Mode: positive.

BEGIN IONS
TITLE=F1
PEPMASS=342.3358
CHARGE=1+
57.070 65 C4H9+
123.033 42
174.876 40
283.264 100 C18H35O2+ (loss of C3H9N)
342.336 59 C21H44NO2+ (precursor)
END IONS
Ion formula C21H44NO2+; adduct and structure open. tR 31.3 min. CE 53.
Possible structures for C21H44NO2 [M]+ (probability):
hexadecanoylcholine, CCCCCCCCCCCCCCCC(=O)OCC[N+](C)(C)C 0.27
none of these 0.73

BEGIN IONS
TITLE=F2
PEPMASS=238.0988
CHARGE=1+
67.054 4 C5H7+ (loss of C8H10ClNO)
89.039 9 C7H5+ (loss of C6H12ClNO)
90.047 4
99.000 7 C5H4Cl+ (loss of C8H13NO)
115.054 10 C9H7+ (loss of C4H10ClNO)
116.063 9
125.016 100 C7H6Cl+ chlorobenzyl
128.062 10 C10H8+•
129.071 7 C10H9+ (loss of C3H8ClNO)
152.063 4
153.070 4
163.032 4 C10H8Cl+ (loss of C3H9NO)
165.011 4 C9H6ClO+ (loss of C4H11N)
179.063 4
220.089 8
238.100 12 C13H17ClNO+ (precursor)
END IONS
[M+H]+ of Ketamine (C13H16ClNO); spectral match. CNC1(c2ccccc2Cl)CCCCC1=O. Belongs to Benzenoids / Benzene and substituted derivatives. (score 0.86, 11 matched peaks). tR 31.5 min. CE 53.

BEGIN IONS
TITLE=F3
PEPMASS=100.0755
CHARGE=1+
53.029 9
58.029 15 C2H4NO+ (loss of C3H6)
59.033 19
60.045 100 C2H6NO+ (loss of C3H4)
END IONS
Ion formula C5H10NO+; adduct and structure open. tR 31.7 min. CE 53.

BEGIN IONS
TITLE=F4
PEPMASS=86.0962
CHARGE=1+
56.050 32 C3H6N+ (loss of C2H6)
57.058 12
58.066 46 C3H8N+ (loss of C2H4)
61.968 10
69.070 11 C5H9+ (loss of NH3)
71.073 100
86.097 60 C5H12N+ (precursor)
END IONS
Ion formula C5H12N+; adduct and structure open. Class: Organonitrogen compounds. tR 31.2 min. CE 53.

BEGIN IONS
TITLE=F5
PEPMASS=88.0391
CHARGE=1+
58.065 5
59.073 3
70.029 3
70.065 10
71.013 100 C3H3O2+ (loss of NH3)
88.039 16 C3H6NO2+ (precursor)
END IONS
Ion formula C3H6NO2+; adduct and structure open. tR 31.7 min. CE 53.

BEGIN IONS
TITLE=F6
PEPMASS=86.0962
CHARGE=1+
56.050 35 C3H6N+ (loss of C2H6)
58.066 37 C3H8N+ (loss of C2H4)
71.073 100
86.097 74 C5H12N+ (precursor)
END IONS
Ion formula C5H12N+; adduct and structure open. Class: Organonitrogen compounds. tR 31.6 min. CE 53.

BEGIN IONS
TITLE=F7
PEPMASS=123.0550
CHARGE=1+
80.050 67 C5H6N+ (loss of HNCO)
95.061 38 C5H7N2+ (loss of CO)
95.069 36
123.056 100 C6H7N2O+ (precursor)
END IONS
Ion formula C6H7N2O+; adduct and structure open. tR 31.6 min. CE 53.
Possible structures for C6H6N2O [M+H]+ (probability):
Isonicotinamide, NC(=O)c1ccncc1 0.04
3a,6a-dihydro-1H-pyrrolo[3,4-b]pyrrol-4-one, O=C1N=CC2NC=CC12 0.04
Nicotinamide, NC(=O)c1cccnc1 0.04
none of these 0.88

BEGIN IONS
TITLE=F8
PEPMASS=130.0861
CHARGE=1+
57.070 68 C4H9+ (loss of C2H3NO2)
71.013 70 C3H3O2+ (loss of C3H9N)
84.081 100 C5H10N+ (loss of CH2O2)
88.039 64 C3H6NO2+ (loss of C3H6)
115.132 51
END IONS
Ion formula C6H12NO2+; adduct and structure open. Class: Carboxylic acids and derivatives. tR 31.4 min. CE 53.

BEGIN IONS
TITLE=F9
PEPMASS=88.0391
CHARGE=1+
58.065 3
70.029 4
70.065 8
71.013 100 C3H3O2+ (loss of NH3)
74.908 3
88.040 25 C3H6NO2+ (precursor)
END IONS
Ion formula C3H6NO2+; adduct and structure open. tR 31.3 min. CE 53.

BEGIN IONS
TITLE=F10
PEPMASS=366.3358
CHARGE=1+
67.054 100 C5H7+
79.055 51 C6H7+
91.953 48
366.336 85 C23H44NO2+ (precursor)
END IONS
Ion formula C23H44NO2+; adduct and structure open. tR 31.5 min. CE 53.

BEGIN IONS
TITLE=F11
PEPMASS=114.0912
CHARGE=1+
52.031 40
55.055 50 C4H7+ (loss of C2H5NO)
64.049 38
114.092 100 C6H12NO+ (precursor)
END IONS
Ion formula C6H12NO+; adduct and structure open. tR 31.2 min. CE 53.

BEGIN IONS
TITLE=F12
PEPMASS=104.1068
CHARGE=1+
58.066 33 C3H8N+ (loss of C2H6O)
60.081 38 C3H10N+ (loss of C2H4O)
63.898 3
104.107 100 C5H14NO+ (precursor)
END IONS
Ion formula C5H14NO+; adduct and structure open. Class: Organonitrogen compounds. tR 31.7 min. CE 53.

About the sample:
Sample origin: Rattus norvegicus
MS platform: Thermo Q Exactive Orbitrap
Study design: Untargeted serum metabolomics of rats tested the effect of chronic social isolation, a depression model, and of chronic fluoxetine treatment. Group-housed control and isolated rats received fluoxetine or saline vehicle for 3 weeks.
Time: 3 weeks treatment
Treatment: vehicle (saline)
Health: control (group housed)
Material: serum
Run details: group: Control
Dataset: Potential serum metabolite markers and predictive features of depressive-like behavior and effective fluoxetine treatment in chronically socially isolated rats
